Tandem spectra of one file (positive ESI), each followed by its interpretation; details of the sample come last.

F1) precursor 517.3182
[463.286 100] C27H43O4S+ (3 H2O lost)
[365.318 39]
[383.330 37] C24H47OS+
[464.289 28]
[213.163 20] C16H21+
[255.210 17] C19H27+
[159.120 13] C9H19S+
[366.322 12]
[227.179 12] C17H23+
[145.104 11] C8H17S+
[384.333 10]
[147.118 10]
[241.194 9] C18H25+
[215.180 9]
[201.165 9]
[481.299 8] C27H45O5S+ (2 H2O lost)
[401.340 8] C24H49O2S+
[465.289 8]
ID: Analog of 5beta-Cholestane-3alpha,7alpha,12alpha,26-tetrol (CC(CO)CCCC(C)C1CCC2C3C(O)CC4CC(O)CCC4(C)C3CC(O)C12C); mass difference +79.9568, +O3S. 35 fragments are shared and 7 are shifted. Formula C27H48O7S, [M+H]+. Treat the relationship as a lead only. Observed at 5.4 min.

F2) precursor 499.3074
[463.286 100] C27H43O4S+ (2 H2O lost)
[383.328 57]
[365.321 41] C24H45S+
[213.165 37]
[159.118 28] C12H15+
[256.263 24]
[147.119 24] C8H19S+
[161.134 23] C9H21S+
[464.288 22]
[253.194 20] C19H25+
[175.152 20] C10H23S+
[145.103 19] C8H17S+
[133.103 19] C7H17S+
[227.181 18]
[173.133 17] C13H17+
[215.180 17] C16H23+
[171.119 15] C10H19S+
[366.326 15]
ID: Level 3: related to the [M+H-H2O]+ ion of a known compound, CC(CCCC(C)(O)COS(=O)(=O)O)C1CCC2C3C(O)CC4CC(O)CCC4(C)C3CC(O)C12C, with -O (-15.9949 Da). (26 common, 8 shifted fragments) That gives C27H47O6S+. The link is tentative. Observed at 5.4 min.

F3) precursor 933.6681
[413.302 100] C27H41O3+
[431.313 58] C27H43O4+
[414.306 30]
[432.316 17]
[415.309 5]
ID: The ion is C54H93O12+. Likely class: Steroids and steroid derivatives. Confidence 0.99. Observed at 5.1 min.
Candidates for C27H46O6 [2M+H]+, with the chance of each: CC(CCC(O)C(C)C(=O)O)C1CCC2C3C(O)CC4CC(O)CCC4(C)C3CC(O)C12C 30%; CC(CCCC(C)(O)C(=O)O)C1CCC2C3C(O)CC4CC(O)CCC4(C)C3CC(O)C12C 8%; CC(CCCC(CO)C(=O)O)C1CCC2C3C(O)CC4CC(O)CCC4(C)C3CC(O)C12C 6%; CC(CCCC(C)C1C(O)CC2C3C(O)CC4CC(O)CCC4(C)C3CC(O)C21C)C(=O)O 4%; other 52%

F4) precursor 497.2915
[253.196 100]
[381.316 76] C24H45OS+
[255.209 66] C19H27+
[197.132 62] C15H17+
[109.104 61]
[399.320 55]
[254.198 53]
[461.278 51]
[147.119 51] C8H19S+
[363.307 41]
[159.118 40] C12H15+
[397.309 39]
[231.179 39] C13H27OS+
[397.294 36] C23H41O5+ (C4H4OS lost)
[157.105 35] C9H17S+
[215.177 35] C16H23+
[213.164 34]
[171.115 31] C13H15+
ID: The ion is C27H45O6S+. Likely class: Steroids and steroid derivatives. Confidence 0.97. Observed at 5.2 min.

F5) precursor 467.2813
[351.302 100]
[352.307 29]
[213.165 28]
[413.302 28]
[255.211 20]
[173.136 17] C10H21S+
[199.152 17] C12H23S+
[369.320 17]
[241.194 17] C18H25+
[227.176 15]
[253.198 15] C16H29S+
[171.115 15] C13H15+
[147.120 14] C8H19S+
[145.102 13] C11H13+
[159.115 13] C12H15+
[171.078 12]
[201.168 12] C12H25S+
[121.103 11] C9H13+
ID: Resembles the [M+H-2H2O]+ spectrum of a known compound (CC(CCCC(C)(O)COS(=O)(=O)O)C1CCC2C3C(O)CC4CC(O)CCC4(C)C3CC(O)C12C, m/z 497.2931); the precursor differs by -CH2O. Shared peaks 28, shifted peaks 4. Ion formula C26H43O5S+. The link is tentative. Observed at 5.1 min.

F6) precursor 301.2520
[283.241 100] C21H31+ (H2O lost)
[201.165 37] C15H21+
[173.133 36] C13H17+
[175.148 22] C13H19+
[284.245 20]
[215.180 20] C16H23+ (C5H10O lost)
[199.149 19] C15H19+
[227.181 19] C17H23+ (C4H10O lost)
[119.089 16]
[187.151 13]
[145.102 13] C11H13+
[159.119 12]
[133.102 11] C10H13+
[213.164 10] C16H21+ (C5H12O lost)
[239.181 10] C18H23+ (C3H10O lost)
[147.120 9]
[254.204 8]
[214.167 8]
ID: The ion is C21H33O+. Confidence 0.98. Observed at 5.6 min.

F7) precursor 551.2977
[471.343 100] C28H48NaO4+ (SO3 lost)
[472.345 31]
[284.291 21]
[453.331 18] C28H46NaO3+ (H2O4S lost)
[473.351 17]
[184.075 12]
[455.339 4]
[454.330 4]
ID: Ion C28H48NaO7S+, likely [M+Na]+ of C28H48O7S; structure open. Likely class: Steroids and steroid derivatives. Confidence 0.95. Observed at 5.5 min.

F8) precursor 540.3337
[256.263 100] C16H34NO+
[504.309 34] C29H46NO4S+ (2 H2O lost)
[257.266 17]
[379.298 16]
[145.102 13] C11H13+
[159.117 11] C12H15+
[250.111 11] C10H20NO4S+
[253.193 11] C19H25+
[227.181 10]
[126.025 10]
[505.317 10]
[199.146 9] C15H19+
[255.205 8]
[213.162 8] C16H21+
[184.072 7]
[173.131 7] C13H17+
[241.192 7] C18H25+
[185.136 6] C11H21S+
ID: The ion is C29H50NO6S+. Likely class: Steroids and steroid derivatives. Confidence 0.95. Observed at 4.9 min.

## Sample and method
Source given for the study: animalia
Acquired on: maXis
Preparation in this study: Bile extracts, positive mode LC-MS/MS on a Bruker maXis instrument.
Material: bile
Method: positive mode LC-MS/MS, maXis
Data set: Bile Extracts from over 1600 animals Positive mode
